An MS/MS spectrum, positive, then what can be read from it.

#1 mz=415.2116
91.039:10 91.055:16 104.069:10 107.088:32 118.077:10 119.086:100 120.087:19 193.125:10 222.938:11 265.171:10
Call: Ion formula C24H31O6+; adduct and structure open. Confidence 0.96. Eluted at 336 s.
Peak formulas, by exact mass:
91.039: C3H7O3+
91.055: C7H7+
118.077: C9H10+•
119.086: C9H11+

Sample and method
Study organism: Porites
Instrument: maXis
Study design: Metabolomics of coral and algal interface samples, with Porites coral listed as the organism. Blanks and pooled QC runs are included.
This injection: method: maXis QTOF
Study: Coral Interface Metabolomics
